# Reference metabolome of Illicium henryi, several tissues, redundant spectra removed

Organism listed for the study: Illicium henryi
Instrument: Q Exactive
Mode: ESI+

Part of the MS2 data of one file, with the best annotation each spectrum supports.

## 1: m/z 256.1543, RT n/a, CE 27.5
{81.0704, 35} C6H9+,{83.0497, 21} C5H7O+,{93.0703, 38} C7H9+,{95.0859, 27} C7H11+,{105.0701, 36} C8H9+,{107.0859, 36} C8H11+,{119.0856, 34} C9H11+,{133.1015, 23} C10H13+,{175.1116, 100} C12H15O+ (loss of CH7NO3),{221.1172, 60} C13H17O3+ (loss of H2O + NH3)
Assignment: Ion formula C13H22NO4+; adduct and structure open.

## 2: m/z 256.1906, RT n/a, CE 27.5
{71.0498, 55} C4H7O+,{81.0704, 32} C6H9+,{91.0546, 18} C7H7+,{93.0702, 63} C7H9+,{105.0701, 31} C8H9+,{107.0858, 25} C8H11+,{109.1014, 18} C8H13+,{133.1011, 54} C10H13+,{151.1116, 100} C10H15O+,{169.1222, 25} C10H17O2+ (loss of C4H9NO)
Assignment: Ion formula C14H26NO3+; adduct and structure open.

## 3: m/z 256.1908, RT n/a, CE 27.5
{79.0548, 5} C6H7+,{93.0703, 16} C7H9+,{95.0495, 5} C6H7O+,{105.0702, 11} C8H9+,{107.0859, 14} C8H11+,{119.0858, 6} C9H11+,{135.1167, 9} C10H15+,{145.1011, 33} C11H13+,{163.1116, 100} C11H15O+ (loss of C3H11NO2),{221.1532, 13} C14H21O2+ (loss of H2O + NH3)
Assignment: Ion formula C14H26NO3+; adduct and structure open.

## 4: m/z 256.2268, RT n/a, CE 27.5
{81.0704, 28} C6H9+,{93.0702, 26} C7H9+,{95.0858, 38} C7H11+,{105.0701, 73} C8H9+,{107.0858, 45} C8H11+,{119.0856, 44} C9H11+,{121.1012, 25} C9H13+,{133.1010, 48} C10H13+,{147.1166, 52},{203.1792, 100} C15H23+ (loss of 2 H2O + NH3)
Assignment: Ion C15H30NO2+, likely [M+NH4]+ of C15H26O2; structure open.

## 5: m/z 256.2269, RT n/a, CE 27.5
{81.0704, 67} C6H9+,{93.0703, 62} C7H9+,{95.0859, 39} C7H11+,{105.0702, 22} C8H9+,{107.0858, 100} C8H11+,{109.1014, 35} C8H13+,{119.0856, 24} C9H11+,{121.1012, 55} C9H13+,{149.1324, 49},{203.1792, 33} C15H23+ (loss of 2 H2O + NH3)
Assignment: Ion formula C15H30NO2+; adduct and structure open.

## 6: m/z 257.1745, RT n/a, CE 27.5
{93.0702, 14} C7H9+,{95.0494, 41} C6H7O+,{95.0858, 16} C7H11+,{107.0858, 22} C8H11+,{119.0856, 14} C9H11+,{121.0648, 14} C8H9O+,{137.0960, 72} C9H13O+,{163.1115, 25} C11H15O+ (loss of C3H10O3),{181.1220, 100} C11H17O2+ (loss of C3H8O2),{239.1637, 24} C14H23O3+ (loss of H2O)
Assignment: Ion formula C14H25O4+; adduct and structure open.

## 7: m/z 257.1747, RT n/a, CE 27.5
{71.0498, 71} C4H7O+,{81.0705, 76} C6H9+,{105.0702, 67} C8H9+,{107.0859, 100} C8H11+,{117.0701, 86} C9H9+,{131.0856, 86} C10H11+,{159.1168, 73} C12H15+ (loss of C2H10O4),{183.1169, 59},{193.1585, 63} C13H21O+ (loss of CH2O2 + H2O),{239.1819, 62}
Assignment: Ion C14H25O4+, likely [M+H]+ of C14H24O4; structure open.

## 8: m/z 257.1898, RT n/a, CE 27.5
{81.0704, 77} C6H9+,{105.0338, 67} C7H5O+,{117.0699, 83} C9H9+,{129.0699, 64} C10H9+,{131.0855, 100} C10H11+,{159.1167, 85} C12H15+ (loss of C6H10O),{171.1169, 46} C13H15+ (loss of C5H10O),{173.1322, 57} C13H17+ (loss of C5H8O),{183.1167, 74} C14H15+ (loss of C4H10O),{239.1788, 91}
Assignment: Ion formula C18H25O+; adduct and structure open.

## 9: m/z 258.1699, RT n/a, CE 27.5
{67.0549, 40} C5H7+,{71.0498, 48} C4H7O+,{79.0549, 39} C6H7+,{81.0705, 44} C6H9+,{91.0547, 41} C7H7+,{93.0702, 33} C7H9+,{95.0495, 100} C6H7O+,{95.0861, 34} C7H11+,{105.0702, 32} C8H9+,{137.0958, 43} C9H13O+
Assignment: Ion C13H24NO4+, likely [M+NH4]+ of C13H20O4; structure open.

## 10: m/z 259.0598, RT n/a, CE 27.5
{121.0284, 25} C7H5O2+,{123.0440, 7} C7H7O2+,{129.0696, 5} C10H9+,{149.0232, 100} C8H5O3+,{157.0647, 13} C11H9O+,{185.0593, 20} C12H9O2+ (loss of C2H2O3),{213.0544, 31} C13H9O3+ (loss of CH2O2),{231.0648, 60} C13H11O4+ (loss of CO),{241.0492, 9} C14H9O4+ (loss of H2O),{259.0596, 32} C14H11O5+ (precursor)
Assignment: Ion formula C14H11O5+; adduct and structure open.

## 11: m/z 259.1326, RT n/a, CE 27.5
{55.0186, 25} C3H3O+,{67.0549, 11} C5H7+,{81.0705, 6} C6H9+,{93.0701, 9} C7H9+,{95.0495, 20} C6H7O+,{105.0337, 100} C7H5O+,{109.1014, 7} C8H13+,{119.0852, 6} C9H11+,{137.0959, 16} C9H13O+,{259.1308, 9} C16H19O3+ (precursor)
Assignment: Ion formula C16H19O3+; adduct and structure open.

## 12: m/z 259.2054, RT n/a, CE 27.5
{69.0706, 62} C5H9+,{105.0700, 54} C8H9+,{107.0857, 52} C8H11+,{119.0856, 100} C9H11+,{133.1011, 57} C10H13+,{145.1013, 76} C11H13+,{159.1167, 56} C12H15+,{161.1323, 76} C12H17+ (loss of C6H10O),{175.1476, 97} C13H19+ (loss of C5H8O),{259.2054, 56} C18H27O+ (precursor)
Assignment: Ion formula C18H27O+; adduct and structure open.

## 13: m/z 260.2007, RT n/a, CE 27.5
{81.0703, 44} C6H9+,{93.0702, 45} C7H9+,{105.0701, 59} C8H9+,{107.0857, 40} C8H11+,{117.0699, 46} C9H9+,{119.0856, 40} C9H11+,{131.0854, 100} C10H11+,{145.1010, 81} C11H13+,{159.1167, 45} C12H15+,{201.1635, 92} C15H21+ (loss of C2H5NO)
Assignment: Ion formula C17H26NO+; adduct and structure open.

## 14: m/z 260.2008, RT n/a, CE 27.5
{81.0703, 12} C6H9+,{105.0701, 21} C8H9+,{108.0810, 12} C7H10N+,{122.0965, 14} C8H12N+,{131.0854, 13} C10H11+,{145.1011, 28} C11H13+,{159.1168, 13} C12H15+,{201.1637, 15} C15H21+ (loss of C2H5NO),{218.1901, 42} C15H24N+ (loss of C2H2O),{260.2005, 100} C17H26NO+ (precursor)
Assignment: Ion formula C17H26NO+; adduct and structure open.

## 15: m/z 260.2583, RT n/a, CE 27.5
{55.0550, 3} C4H7+,{57.0707, 15} C4H9+,{70.0658, 19},{71.0862, 4} C5H11+,{88.0761, 25},{93.0704, 3} C7H9+,{102.0916, 7},{106.0866, 11},{242.2472, 10} C15H32NO+ (loss of H2O),{260.2579, 100} C15H34NO2+ (precursor)
Assignment: Ion formula C15H34NO2+; adduct and structure open. Class: Fatty Acyls.

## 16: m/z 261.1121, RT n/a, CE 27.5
{67.0549, 16} C5H7+,{95.0496, 33} C6H7O+,{95.0859, 14} C7H11+,{123.0805, 100} C8H11O+,{143.0854, 16} C11H11+,{156.0933, 48} C12H12+•,{171.1164, 25} C13H15+ (loss of C2H2O4),{199.1116, 48} C14H15O+ (loss of CH2O3),{217.1219, 16} C14H17O2+ (loss of CO2),{261.1121, 14} C15H17O4+ (precursor)
Assignment: Ion formula C15H17O4+; adduct and structure open.

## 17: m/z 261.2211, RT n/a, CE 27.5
{67.0550, 46} C5H7+,{79.0548, 62} C6H7+,{81.0704, 82} C6H9+,{91.0547, 44} C7H7+,{93.0703, 100} C7H9+,{95.0859, 54} C7H11+,{105.0701, 39} C8H9+,{107.0858, 60} C8H11+,{121.1011, 46} C9H13+,{261.2213, 98} C18H29O+ (precursor)
Assignment: Ion formula C18H29O+; adduct and structure open.

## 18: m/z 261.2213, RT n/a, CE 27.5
{67.0549, 47} C5H7+,{79.0548, 78} C6H7+,{81.0704, 68} C6H9+,{91.0546, 39} C7H7+,{93.0703, 95} C7H9+,{95.0859, 47} C7H11+,{107.0858, 59} C8H11+,{121.1012, 44} C9H13+,{135.1168, 39} C10H15+,{261.2209, 100} C18H29O+ (precursor)
Assignment: Ion formula C18H29O+; adduct and structure open.

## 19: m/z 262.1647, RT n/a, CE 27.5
{79.0548, 34} C6H7+,{81.0705, 22} C6H9+,{91.0546, 32} C7H7+,{93.0703, 32} C7H9+,{105.0702, 25} C8H9+,{107.0859, 100} C8H11+,{109.0651, 23} C7H9O+,{135.0803, 20} C9H11O+,{150.1040, 26} C10H14O+•,{202.1437, 19} C10H20NO3+ (loss of C2H4O2)
Assignment: Ion C12H24NO5+, likely [M+NH4]+ of C12H20O5; structure open.

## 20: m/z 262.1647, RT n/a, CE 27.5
{81.0704, 18} C6H9+,{93.0703, 17} C7H9+,{95.0859, 11} C7H11+,{107.0857, 65} C8H11+,{121.1012, 100} C9H13+,{123.1169, 12} C9H15+,{139.1116, 50} C9H15O+,{149.0960, 12} C10H13O+,{167.1064, 63} C10H15O2+ (loss of C2H9NO3),{185.1169, 23} C10H17O3+ (loss of C2H7NO2)
Assignment: Ion formula C12H24NO5+; adduct and structure open.

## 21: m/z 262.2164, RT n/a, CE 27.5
{60.0452, 14} C2H6NO+,{93.0703, 83} C7H9+,{105.0702, 15} C8H9+,{107.0858, 21} C8H11+,{109.1015, 16} C8H13+,{119.0855, 14} C9H11+,{121.1012, 100} C9H13+,{147.1166, 15} C11H15+,{203.1790, 14} C15H23+ (loss of C2H5NO),{262.2160, 87} C17H28NO+ (precursor)
Assignment: Ion formula C17H28NO+; adduct and structure open.

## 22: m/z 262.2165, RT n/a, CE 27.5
{72.0451, 2} C3H6NO+,{93.0702, 4} C7H9+,{107.0859, 3} C8H11+,{121.1012, 3} C9H13+,{135.1167, 3} C10H15+,{178.1226, 7} C11H16NO+ (loss of C6H12),{204.1382, 4} C13H18NO+ (loss of C4H10),{219.1619, 5} C14H21NO+•,{220.1694, 5} C14H22NO+ (loss of C3H6),{262.2162, 100} C17H28NO+ (precursor)
Assignment: Ion formula probably C17H28NO+.

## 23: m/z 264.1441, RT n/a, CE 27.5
{81.0705, 16} C6H9+,{95.0859, 89} C7H11+,{99.0808, 26} C6H11O+,{105.0702, 7} C8H9+,{109.0651, 8} C7H9O+,{123.0806, 85} C8H11O+,{141.0909, 100} C8H13O2+,{151.0753, 27} C9H11O2+,{169.0858, 26} C9H13O3+ (loss of C2H9NO3),{187.0964, 37} C9H15O4+ (loss of C2H7NO2)
Assignment: Ion formula C11H22NO6+; adduct and structure open.

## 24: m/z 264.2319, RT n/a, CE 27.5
{60.0452, 69} C2H6NO+,{69.0705, 8} C5H9+,{81.0704, 43} C6H9+,{93.0702, 39} C7H9+,{95.0858, 12} C7H11+,{107.0858, 17} C8H11+,{109.1019, 10} C8H13+,{121.1012, 100} C9H13+,{149.1324, 17} C11H17+,{205.1949, 26} C15H25+ (loss of C2H5NO)
Assignment: Ion formula C17H30NO+; adduct and structure open.
Structure candidates for C17H29NO [M+H]+, most likely first: 0.16 CC(=O)NC1(C)CCC(C(C)=CC=CC(C)C)CC1 | 0.06 CC(=O)NC(C)(CCC=C(C)C)C1CC=C(C)CC1 (in silico) | 0.04 CC(=O)NC12CCCC(C)(CCC3C1CC3(C)C)C2 | 0.74 none of these

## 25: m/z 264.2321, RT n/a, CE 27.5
{60.0452, 87} C2H6NO+,{81.0705, 38} C6H9+,{93.0703, 37} C7H9+,{95.0859, 14} C7H11+,{107.0859, 12} C8H11+,{109.1015, 10} C8H13+,{121.1013, 100} C9H13+,{135.1168, 8} C10H15+,{149.1324, 21} C11H17+,{205.1950, 22} C15H25+ (loss of C2H5NO)
Assignment: Ion formula C17H30NO+; adduct and structure open. Class: Prenol lipids.
Structure candidates for C17H29NO [M+H]+, most likely first: 0.16 CC(=O)NC1(C)CCC(C(C)=CC=CC(C)C)CC1 | 0.06 CC(=O)NC(C)(CCC=C(C)C)C1CC=C(C)CC1 (in silico) | 0.04 CC(=O)NC12CCCC(C)(CCC3C1CC3(C)C)C2 | 0.74 none of these

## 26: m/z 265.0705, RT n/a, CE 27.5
{153.0184, 3} C7H5O4+,{167.0333, 7} C8H7O4+ (loss of C5H6O2),{176.0464, 3} C10H8O3+•,{204.0415, 27} C11H8O4+•,{205.0495, 17} C11H9O4+ (loss of C2H4O2),{206.0571, 16} C11H10O4+•,{219.0650, 22} C12H11O4+ (loss of CH2O2),{232.0366, 9} C12H8O5+•,{250.0468, 27} C12H10O6+•,{265.0702, 100} C13H13O6+ (precursor)
Assignment: Ion C13H13O6+, likely [M+H]+ of C13H12O6; structure open.

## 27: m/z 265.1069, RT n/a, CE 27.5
{97.0286, 58} C5H5O2+,{129.0699, 61} C10H9+,{151.0752, 100} C9H11O2+,{157.0647, 93} C11H9O+,{159.0802, 84} C11H11O+,{175.0751, 91} C11H11O2+ (loss of C3H6O3),{187.0752, 77} C12H11O2+ (loss of C2H6O3),{217.0856, 83} C13H13O3+ (loss of CH4O2),{235.0961, 54} C13H15O4+ (loss of CH2O),{247.0959, 51} C14H15O4+ (loss of H2O)
Assignment: Ion formula C14H17O5+; adduct and structure open.

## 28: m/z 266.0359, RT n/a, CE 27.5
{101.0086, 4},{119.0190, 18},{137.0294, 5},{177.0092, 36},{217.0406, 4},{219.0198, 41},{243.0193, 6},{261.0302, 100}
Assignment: Not annotated.

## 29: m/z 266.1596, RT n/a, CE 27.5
{61.0291, 10} C2H5O2+,{69.0342, 16} C4H5O+,{69.0706, 100} C5H9+,{81.0340, 6} C5H5O+,{85.0289, 90} C4H5O2+,{97.0288, 16} C5H5O2+,{109.0286, 8} C6H5O2+,{127.0390, 18} C6H7O3+,{145.0494, 28} C6H9O4+,{163.0600, 15} C6H11O5+
Assignment: Ion C11H24NO6+, likely [M+NH4]+ of C11H20O6; structure open.
Structure candidates for C11H20O6 [M+NH4]+, most likely first: 0.06 CC(C)=CCOC1OC(CO)C(O)C(O)C1O | 0.06 2-Methyl-2-buten-1-ol O-Glucopyranoside, CC=C(C)COC1OC(CO)C(O)C(O)C1O | 0.03 Crenulatin, C=CC(C)(C)OC1OC(CO)C(O)C(O)C1O | 0.85 none of these

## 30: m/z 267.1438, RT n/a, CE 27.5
{69.0342, 3},{69.0706, 100} C5H9+,{85.0289, 12} C4H5O2+,{87.0809, 33} C5H11O+,{97.0287, 3},{105.0913, 9} C5H13O2+,{177.0544, 4}
Assignment: Ion C11H23O7+, likely [M+H]+ of C11H22O7; structure open.

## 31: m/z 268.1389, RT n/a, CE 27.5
{57.0343, 11} C3H5O+,{61.0291, 18} C2H5O2+,{69.0342, 27} C4H5O+,{73.0289, 13} C3H5O2+,{85.0289, 100} C4H5O2+,{97.0286, 28} C5H5O2+,{121.0648, 10} C8H9O+,{127.0390, 19} C6H7O3+,{136.0619, 15},{145.0495, 25} C6H9O4+
Assignment: Ion C10H22NO7+, likely [M+NH4]+ of C10H18O7; structure open.
Structure candidates for C10H18O7 [M+NH4]+, most likely first: 0.08 C=CC(CO)OC1OC(CO)C(O)C(O)C1O | 0.06 CC(C)C(=O)OC1OC(CO)C(O)C(O)C1O (in silico) | 0.04 CCCC(=O)OC1OC(CO)C(O)C(O)C1O (in silico) | 0.82 none of these

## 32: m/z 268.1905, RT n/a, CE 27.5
{91.0546, 46} C7H7+,{93.0701, 32} C7H9+,{95.0859, 47} C7H11+,{105.0703, 35} C8H9+,{131.0854, 45} C10H11+,{145.1008, 33} C11H13+,{173.0959, 43} C12H13O+ (loss of C3H13NO2),{173.1322, 39} C13H17+ (loss of C2H9NO3),{233.1532, 65} C15H21O2+ (loss of H2O + NH3),{251.1637, 100} C15H23O3+ (loss of NH3)
Assignment: Ion C15H26NO3+, likely [M+NH4]+ of C15H22O3; structure open.

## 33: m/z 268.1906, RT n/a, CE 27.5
{81.0704, 9} C6H9+,{95.0860, 7} C7H11+,{105.0703, 9} C8H9+,{119.0857, 8} C9H11+,{131.0856, 8} C10H11+,{147.1166, 8} C11H15+,{175.1479, 18} C13H19+ (loss of C2H7NO3),{187.1479, 7} C14H19+ (loss of CH7NO3),{250.1799, 21} C15H24NO2+ (loss of H2O),{268.1903, 100} C15H26NO3+ (precursor)
Assignment: Ion formula C15H26NO3+; adduct and structure open.

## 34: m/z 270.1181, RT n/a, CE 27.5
{55.0550, 21} C4H7+,{69.0342, 27} C4H5O+,{71.0498, 38} C4H7O+,{73.0290, 73} C3H5O2+,{73.0654, 35} C4H9O+,{85.0289, 100} C4H5O2+,{89.0602, 21} C4H9O2+,{91.0394, 33} C3H7O3+,{97.0286, 29} C5H5O2+,{145.0497, 21} C6H9O4+
Assignment: Ion C9H20NO8+, likely [M+NH4]+ of C9H16O8; structure open.

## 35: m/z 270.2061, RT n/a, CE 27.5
{55.0551, 27} C4H7+,{67.0549, 41} C5H7+,{71.0498, 48} C4H7O+,{79.0547, 19} C6H7+,{81.0704, 30} C6H9+,{85.0652, 100} C5H9O+,{91.0546, 28} C7H7+,{93.0702, 39} C7H9+,{95.0858, 17} C7H11+,{107.0859, 16} C8H11+
Assignment: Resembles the [M+NH4]+ spectrum of a known compound (C=C(C(=O)O)C1CCC2(C)CCCC(=C)C2C1O, m/z 268.1907); the precursor differs by +H2. (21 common, 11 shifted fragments) So [M+NH4]+ of C15H24O3. The link is tentative.

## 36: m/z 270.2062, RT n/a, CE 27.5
{55.0551, 30} C4H7+,{67.0549, 40} C5H7+,{71.0498, 53} C4H7O+,{81.0705, 38} C6H9+,{85.0653, 100} C5H9O+,{91.0546, 28} C7H7+,{93.0703, 48} C7H9+,{95.0859, 20} C7H11+,{105.0702, 26} C8H9+,{107.0858, 28} C8H11+
Assignment: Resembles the [M+NH4]+ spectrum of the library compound (C=C(C(=O)O)C1CCC2(C)CCCC(=C)C2C1O, m/z 268.1907); the precursor differs by +H2. 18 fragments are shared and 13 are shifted. Likely C15H24O3, observed as [M+NH4]+. The link is tentative.

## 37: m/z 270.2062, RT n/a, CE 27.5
{55.0551, 45} C4H7+,{67.0549, 34} C5H7+,{69.0706, 100} C5H9+,{79.0547, 22} C6H7+,{81.0705, 68} C6H9+,{91.0548, 21} C7H7+,{93.0703, 43} C7H9+,{95.0857, 29} C7H11+,{105.0702, 27} C8H9+,{107.0857, 34} C8H11+
Assignment: Ion C15H28NO3+, likely [M+NH4]+ of C15H24O3; structure open.

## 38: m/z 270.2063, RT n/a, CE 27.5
{81.0706, 50} C6H9+,{93.0702, 55} C7H9+,{105.0704, 46} C8H9+,{107.0857, 50} C8H11+,{119.0858, 58} C9H11+,{157.1011, 56} C12H13+,{159.1168, 76} C12H15+,{199.1480, 100} C15H19+ (loss of H9NO3),{217.1584, 65} C15H21O+ (loss of 2 H2O + NH3),{235.1693, 71} C15H23O2+ (loss of H2O + NH3)
Assignment: Ion C15H28NO3+, likely [M+NH4]+ of C15H24O3; structure open.
